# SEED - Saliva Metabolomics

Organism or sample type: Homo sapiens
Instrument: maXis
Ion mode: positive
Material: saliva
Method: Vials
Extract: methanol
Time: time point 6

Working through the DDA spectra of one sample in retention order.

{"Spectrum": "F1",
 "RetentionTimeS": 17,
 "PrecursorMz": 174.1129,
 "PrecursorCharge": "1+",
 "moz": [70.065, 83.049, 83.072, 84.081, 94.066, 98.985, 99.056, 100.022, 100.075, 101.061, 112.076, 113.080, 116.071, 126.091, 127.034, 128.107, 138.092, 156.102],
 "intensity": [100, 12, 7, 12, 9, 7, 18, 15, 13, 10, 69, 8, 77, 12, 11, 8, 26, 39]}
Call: C8H16NO3+; most likely C8H15NO3 as [M+H]+. No structure assigned.
Fragment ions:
- 156.102: C8H14NO2+ (loss of H2O)
- 138.092: C8H12NO+ (loss of 2 H2O)
- 128.107: C7H14NO+ (loss of CH2O2)
- 126.091: C7H12NO+ (loss of CH4O2)
- 116.071: C5H10NO2+ (loss of C3H6O)
- 112.076: C6H10NO+ (loss of C2H6O2)
- 100.075: C5H10NO+ (loss of C3H6O2)
- 94.066: C6H8N+ (loss of C2H8O3)
- 84.081: C5H10N+ (loss of C3H6O3)
- 83.049: C5H7O+ (loss of C3H9NO2)
- 70.065: C4H8N+
Structure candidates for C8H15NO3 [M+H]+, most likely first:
- 0.39 1-(1-hydroxypropyl)pyrrolidine-2-carboxylic acid, CCC(O)N1CCCC1C(=O)O
- 0.30 CC(=O)CC(C)NC(C)C(=O)O
- 0.04 1-(1-hydroxypropan-2-yl)pyrrolidine-2-carboxylic acid, CC(CO)N1CCCC1C(=O)O
- 0.27 other

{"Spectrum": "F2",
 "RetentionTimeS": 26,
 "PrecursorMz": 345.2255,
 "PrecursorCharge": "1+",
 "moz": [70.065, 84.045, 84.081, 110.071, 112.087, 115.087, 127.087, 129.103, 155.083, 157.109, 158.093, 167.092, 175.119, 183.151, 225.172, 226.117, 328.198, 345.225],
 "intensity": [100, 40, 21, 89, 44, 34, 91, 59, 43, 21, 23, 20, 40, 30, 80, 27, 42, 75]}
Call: C14H29N6O4+; most likely C14H28N6O4 as [M+H]+. No structure assigned. Likely class: Polypeptides.
Fragment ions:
- 345.225: C14H29N6O4+ (precursor)
- 328.198: C14H26N5O4+ (loss of NH3)
- 226.117: C8H14N6O2+•
- 225.172: C11H21N4O+
- 175.119: C6H15N4O2+
- 167.092: C7H11N4O+
- 158.093: C6H12N3O2+
- 157.109: C6H13N4O+
- 129.103: C6H13N2O+
- 127.087: C6H11N2O+
- 115.087: C5H11N2O+
- 112.087: C5H10N3+
- 110.071: C5H8N3+
- 84.081: C5H10N+
- 84.045: C4H6NO+
- 70.065: C4H8N+
Structure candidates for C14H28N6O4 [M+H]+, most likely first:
- 0.07 Arg-Ile-Gly, CCC(C)C(NC(=O)C(N)CCCN=C(N)N)C(=O)NCC(=O)O
- 0.05 Arg-Leu-Gly, CC(C)CC(NC(=O)C(N)CCCN=C(N)N)C(=O)NCC(=O)O
- 0.88 other

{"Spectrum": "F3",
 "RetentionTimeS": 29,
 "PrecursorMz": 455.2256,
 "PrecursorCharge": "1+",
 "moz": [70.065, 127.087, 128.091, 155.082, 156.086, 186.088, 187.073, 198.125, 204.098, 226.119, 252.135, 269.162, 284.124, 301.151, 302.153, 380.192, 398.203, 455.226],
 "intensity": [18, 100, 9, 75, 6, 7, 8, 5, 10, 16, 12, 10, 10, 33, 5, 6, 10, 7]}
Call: C19H31N6O7+; most likely C19H30N6O7 as [M+H]+. No structure assigned.
Fragment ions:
- 455.226: C19H31N6O7+ (precursor)
- 380.192: C17H26N5O5+ (loss of C2H5NO2)
- 301.151: C12H21N4O5+
- 284.124: C12H18N3O5+
- 269.162: C12H21N4O3+
- 252.135: C12H18N3O3+
- 226.119: C10H16N3O3+
- 204.098: C7H14N3O4+
- 198.125: C9H16N3O2+
- 186.088: C7H12N3O3+
- 127.087: C6H11N2O+
- 70.065: C4H8N+
Structure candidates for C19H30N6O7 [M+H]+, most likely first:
- 0.21 NCC(=O)N1CCCC1C(=O)N1CCCC1C(=O)NC(CCC(N)=O)C(=O)NCC(=O)O (in silico)
- 0.79 other

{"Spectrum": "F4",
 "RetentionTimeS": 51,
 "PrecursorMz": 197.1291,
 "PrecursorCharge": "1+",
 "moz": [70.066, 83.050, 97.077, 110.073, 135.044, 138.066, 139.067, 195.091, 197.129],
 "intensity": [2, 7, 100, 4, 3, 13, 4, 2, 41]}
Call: The ion is C10H17N2O2+.
Fragment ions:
- 197.129: C10H17N2O2+ (precursor)
- 97.077: C5H9N2+
- 83.050: C5H7O+

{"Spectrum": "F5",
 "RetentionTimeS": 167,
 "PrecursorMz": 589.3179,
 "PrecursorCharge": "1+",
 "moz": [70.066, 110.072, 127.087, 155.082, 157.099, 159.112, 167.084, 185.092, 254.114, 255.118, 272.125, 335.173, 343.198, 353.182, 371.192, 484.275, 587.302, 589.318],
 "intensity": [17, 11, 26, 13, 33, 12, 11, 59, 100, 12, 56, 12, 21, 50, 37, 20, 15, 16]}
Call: C25H45N6O10+; most likely C25H44N6O10 as [M+H]+. No structure assigned.
Fragment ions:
- 589.318: C25H45N6O10+ (precursor)
- 272.125: C11H18N3O5+
- 254.114: C11H16N3O4+
- 185.092: C8H13N2O3+
- 157.099: C7H13N2O2+
- 127.087: C6H11N2O+
- 110.072: C5H8N3+
- 70.066: C4H8N+

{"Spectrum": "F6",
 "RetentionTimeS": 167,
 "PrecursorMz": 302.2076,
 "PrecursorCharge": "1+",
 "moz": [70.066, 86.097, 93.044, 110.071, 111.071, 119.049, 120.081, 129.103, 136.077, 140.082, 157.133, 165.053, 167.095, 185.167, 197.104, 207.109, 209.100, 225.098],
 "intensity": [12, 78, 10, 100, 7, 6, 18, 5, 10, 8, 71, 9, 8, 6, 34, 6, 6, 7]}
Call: C14H28N3O4+; most likely C14H27N3O4 as [M+H]+. No structure assigned.
Fragment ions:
- 157.133: C8H17N2O+
- 140.082: C6H10N3O+
- 129.103: C6H13N2O+
- 120.081: C8H10N+
- 119.049: C8H7O+
- 110.071: C5H8N3+
- 86.097: C5H12N+
- 70.066: C4H8N+

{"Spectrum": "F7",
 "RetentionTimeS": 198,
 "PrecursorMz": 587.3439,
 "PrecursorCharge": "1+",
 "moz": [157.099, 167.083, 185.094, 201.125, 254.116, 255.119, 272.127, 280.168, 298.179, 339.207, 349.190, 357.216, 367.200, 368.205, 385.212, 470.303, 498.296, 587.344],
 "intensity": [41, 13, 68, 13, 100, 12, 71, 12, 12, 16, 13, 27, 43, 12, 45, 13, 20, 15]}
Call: C26H47N6O9+; most likely C26H46N6O9 as [M+H]+. No structure assigned.
Fragment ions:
- 587.344: C26H47N6O9+ (precursor)
- 498.296: C23H40N5O7+ (loss of C3H7NO2)
- 385.212: C19H31NO7+•
- 349.190: C19H27NO5+•
- 339.207: C18H29NO5+•
- 201.125: C9H17N2O3+
- 167.083: C8H11N2O2+

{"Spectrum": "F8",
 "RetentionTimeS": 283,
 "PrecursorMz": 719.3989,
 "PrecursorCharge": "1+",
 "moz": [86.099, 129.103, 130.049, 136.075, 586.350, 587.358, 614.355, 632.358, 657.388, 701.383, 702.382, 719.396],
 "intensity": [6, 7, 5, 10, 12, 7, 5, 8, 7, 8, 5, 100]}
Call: Formula only (level 4): C40H47FN10O2, [M+H]+.
Fragment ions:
- 719.396: C40H48FN10O2+ (precursor)
- 701.383: C40H46FN10O+ (loss of H2O)
- 632.358: C37H44N8O2+•
- 129.103: C6H13N2O+

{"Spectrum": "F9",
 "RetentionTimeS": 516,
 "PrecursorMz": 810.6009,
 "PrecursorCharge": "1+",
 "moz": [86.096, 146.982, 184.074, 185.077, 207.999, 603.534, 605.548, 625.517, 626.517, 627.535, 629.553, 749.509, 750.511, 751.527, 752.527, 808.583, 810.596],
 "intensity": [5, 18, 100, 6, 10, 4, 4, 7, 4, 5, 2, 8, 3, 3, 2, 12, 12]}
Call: The ion is C44H86NNaO8P+.
Fragment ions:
- 810.596: C44H86NNaO8P+ (precursor)
- 207.999: C3H8NNaO6P+
- 146.982: C2H5NaO4P+

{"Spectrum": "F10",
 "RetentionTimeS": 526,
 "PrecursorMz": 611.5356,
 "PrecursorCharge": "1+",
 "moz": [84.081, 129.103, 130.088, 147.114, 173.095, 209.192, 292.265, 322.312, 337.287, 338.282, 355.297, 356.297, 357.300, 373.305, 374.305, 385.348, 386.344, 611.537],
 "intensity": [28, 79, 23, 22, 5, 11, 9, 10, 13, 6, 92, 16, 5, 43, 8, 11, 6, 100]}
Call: C36H71N2O5+; most likely C36H70N2O5 as [M+H]+. No structure assigned.
Fragment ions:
- 611.537: C36H71N2O5+ (precursor)
- 355.297: C20H39N2O3+
- 337.287: C20H37N2O2+
- 322.312: C21H40NO+
- 292.265: C19H34NO+
- 209.192: C14H25O+
- 147.114: C6H15N2O2+
- 130.088: C6H12NO2+
- 129.103: C6H13N2O+
- 84.081: C5H10N+
Structure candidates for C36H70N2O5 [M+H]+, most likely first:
- 0.17 CCCCCCCCCCCCCCCC(=O)OC(CCCCCCCCCCC)CC(=O)NC(CCCCN)C(=O)O (in silico)
- 0.03 CCCCCCCCCCCCCCCC(=O)NCCCCC(NC(=O)CC(O)CCCCCCCCCCC)C(=O)O (in silico)
- 0.80 other

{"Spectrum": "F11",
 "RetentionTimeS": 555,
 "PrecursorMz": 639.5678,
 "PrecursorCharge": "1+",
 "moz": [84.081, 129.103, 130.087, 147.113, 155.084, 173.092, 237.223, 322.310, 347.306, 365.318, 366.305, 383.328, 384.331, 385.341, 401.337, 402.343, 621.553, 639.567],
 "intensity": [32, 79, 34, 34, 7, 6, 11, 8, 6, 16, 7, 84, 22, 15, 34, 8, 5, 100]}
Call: C38H75N2O5+; most likely C38H74N2O5 as [M+H]+. No structure assigned.
Fragment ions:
- 639.567: C38H75N2O5+ (precursor)
- 401.337: C22H45N2O4+
- 383.328: C22H43N2O3+
- 365.318: C22H41N2O2+
- 347.306: C22H39N2O+
- 237.223: C16H29O+
- 173.092: C7H13N2O3+
- 147.113: C6H15N2O2+
- 130.087: C6H12NO2+
- 129.103: C6H13N2O+
- 84.081: C5H10N+
Structure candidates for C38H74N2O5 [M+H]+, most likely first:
- 0.15 CCCCCCCCCCCCCCCC(=O)OC(CCCCCCCCCCCCC)CC(=O)NC(CCCCN)C(=O)O (in silico)
- 0.05 CCCCCCCCCCCCCCCC(=O)NCCCCC(NC(=O)CC(O)CCCCCCCCCCCCC)C(=O)O (in silico)
- 0.80 other

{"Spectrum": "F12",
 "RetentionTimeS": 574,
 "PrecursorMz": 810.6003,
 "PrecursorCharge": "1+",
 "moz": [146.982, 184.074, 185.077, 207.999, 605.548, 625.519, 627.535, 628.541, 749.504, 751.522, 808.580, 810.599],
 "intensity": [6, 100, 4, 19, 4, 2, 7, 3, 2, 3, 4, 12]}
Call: The ion is C44H86NNaO8P+.
Fragment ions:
- 810.599: C44H86NNaO8P+ (precursor)
- 207.999: C3H8NNaO6P+
- 146.982: C2H5NaO4P+

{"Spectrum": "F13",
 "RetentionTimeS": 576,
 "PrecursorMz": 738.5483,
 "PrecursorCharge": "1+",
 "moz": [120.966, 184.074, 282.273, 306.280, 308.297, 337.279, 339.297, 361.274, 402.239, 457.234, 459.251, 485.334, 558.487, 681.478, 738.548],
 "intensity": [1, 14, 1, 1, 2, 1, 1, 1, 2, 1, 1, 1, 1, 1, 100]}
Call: Lipid: PC O-34:5 (C42H76NO7P, [M+H]+).
Fragment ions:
- 738.548: C42H77NO7P+ (precursor)
- 459.251: C23H40O7P+
- 457.234: C23H38O7P+
- 361.274: C23H37O3+
- 308.297: C20H38NO+
- 306.280: C20H36NO+
- 184.074: C5H15NO4P+

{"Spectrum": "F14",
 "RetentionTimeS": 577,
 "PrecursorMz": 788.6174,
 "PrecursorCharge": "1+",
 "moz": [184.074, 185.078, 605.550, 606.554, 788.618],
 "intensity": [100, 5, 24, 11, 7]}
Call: Lipid: PC 36:1 (C44H86NO8P, [M+H]+). Sum composition; the individual chains are not resolved.
Fragment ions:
- 788.618: C44H87NO8P+ (precursor)
- 605.550: C39H73O4+
- 184.074: C5H15NO4P+
